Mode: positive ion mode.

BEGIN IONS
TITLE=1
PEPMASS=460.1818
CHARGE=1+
99.044 100 C5H7O2+
89.060 18 C4H9O2+
117.055 14 C5H9O3+
133.086 13 C6H13O3+
425.145 13 C20H25O10+ (H2O + NH3 lost)
407.132 13
379.140 11 C19H23O8+ (CH7NO3 lost)
361.129 10 C19H21O7+ (CH9NO4 lost)
389.123 8 C20H21O8+ (H9NO3 lost)
239.149 7 C10H23O6+
161.081 6 C7H13O4+
365.124 6 C18H21O8+ (C2H9NO3 lost)
347.113 6 C18H19O7+ (C2H11NO4 lost)
195.122 5 C8H19O5+
END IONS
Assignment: Likely formula C20H26O11 ([M+NH4]+, ion C20H30NO11+). Eluted at 4.2 min.

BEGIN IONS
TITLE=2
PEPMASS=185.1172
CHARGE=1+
85.065 100 C5H9O+ (C5H8O2 lost)
109.065 81 C7H9O+ (C3H8O2 lost)
167.107 73 C10H15O2+ (H2O lost)
107.086 71 C8H11+ (C2H6O3 lost)
149.096 41 C10H13O+ (2 H2O lost)
121.101 37 C9H13+ (CH2O2 + H2O lost)
125.096 35 C8H13O+ (C2H4O2 lost)
131.086 32 C10H11+ (3 H2O lost)
81.070 27 C6H9+ (C4H8O3 lost)
79.054 21 C6H7+ (C4H10O3 lost)
123.080 20 C8H11O+ (C2H6O2 lost)
97.101 19 C7H13+ (C3H4O3 lost)
95.086 17 C7H11+ (C3H6O3 lost)
93.070 13 C7H9+ (C3H8O3 lost)
END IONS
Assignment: Likely formula C10H16O3 ([M+H]+, ion C10H17O3+). Eluted at 4.1 min.
Chance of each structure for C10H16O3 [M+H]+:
- 3-isopropenyl-6-oxoheptanoic acid, C=C(C)C(CCC(C)=O)CC(=O)O, p=0.14
- not listed, p=0.86

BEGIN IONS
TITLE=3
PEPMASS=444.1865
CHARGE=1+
409.150 100 C20H25O9+ (H2O + NH3 lost)
391.139 89 C20H23O8+ (2 H2O + NH3 lost)
363.145 73 C19H23O7+ (CH7NO3 lost)
345.134 67 C19H21O6+ (CH9NO4 lost)
373.128 49 C20H21O7+ (H9NO3 lost)
363.107 40 C18H19O8+ (C2H11NO2 lost)
327.123 37 C19H19O5+ (CH11NO5 lost)
317.139 36 C18H21O5+ (C2H9NO5 lost)
299.128 35 C18H19O4+ (C2H11NO6 lost)
381.117 34 C18H21O9+ (C2H9NO lost)
381.156 34 C19H25O8+ (CH5NO2 lost)
303.123 33 C17H19O5+ (C3H11NO5 lost)
409.111 32
285.112 31 C17H17O4+ (C3H13NO6 lost)
END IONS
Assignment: Likely formula C20H26O10 ([M+NH4]+, ion C20H30NO10+). Eluted at 4.2 min.

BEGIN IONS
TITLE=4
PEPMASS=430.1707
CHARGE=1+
395.135 100 C19H23O9+ (H2O + NH3 lost)
377.124 77 C19H21O8+ (2 H2O + NH3 lost)
349.130 75 C18H21O7+ (CH7NO3 lost)
331.119 55 C18H19O6+ (CH9NO4 lost)
367.140 41 C18H23O8+ (CH5NO2 lost)
377.162 39
413.143 35 C19H25O10+ (NH3 lost)
303.124 35 C17H19O5+ (C2H9NO5 lost)
359.113 33 C19H19O7+ (H9NO3 lost)
331.155 30
285.113 27 C17H17O4+ (C2H11NO6 lost)
335.114 26 C17H19O7+ (C2H9NO3 lost)
317.103 26 C17H17O6+ (C2H11NO4 lost)
359.151 26
END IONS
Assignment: Likely formula C19H24O10 ([M+NH4]+, ion C19H28NO10+). Eluted at 4.2 min.

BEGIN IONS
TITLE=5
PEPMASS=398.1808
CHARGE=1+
363.145 100 C19H23O7+ (H2O + NH3 lost)
345.134 63 C19H21O6+ (2 H2O + NH3 lost)
381.156 63
317.139 55 C18H21O5+ (CH7NO3 lost)
363.107 52
299.128 43 C18H19O4+ (CH9NO4 lost)
381.118 40
335.150 32 C18H23O6+ (CH5NO2 lost)
398.181 31 precursor
335.113 30 C17H19O7+ (C2H9NO lost)
317.102 28 C17H17O6+ (C2H11NO2 lost)
327.123 27 C19H19O5+ (H9NO3 lost)
380.130 26
271.133 25 C17H19O3+ (C2H9NO5 lost)
END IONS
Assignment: Likely formula C19H24O8 ([M+NH4]+, ion C19H28NO8+). Eluted at 4.2 min.

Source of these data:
Source given for the study: environmental samples
Instrument: Q Exactive
Study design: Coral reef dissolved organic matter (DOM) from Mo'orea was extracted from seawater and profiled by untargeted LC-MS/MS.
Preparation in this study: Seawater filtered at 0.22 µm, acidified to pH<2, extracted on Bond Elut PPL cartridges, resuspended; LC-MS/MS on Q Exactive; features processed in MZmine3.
Method: Q Exactive LC-MS/MS, PPL extract
Material: seawater DOM (PPL extract)
Setting: coral reef, Mo'orea
Study: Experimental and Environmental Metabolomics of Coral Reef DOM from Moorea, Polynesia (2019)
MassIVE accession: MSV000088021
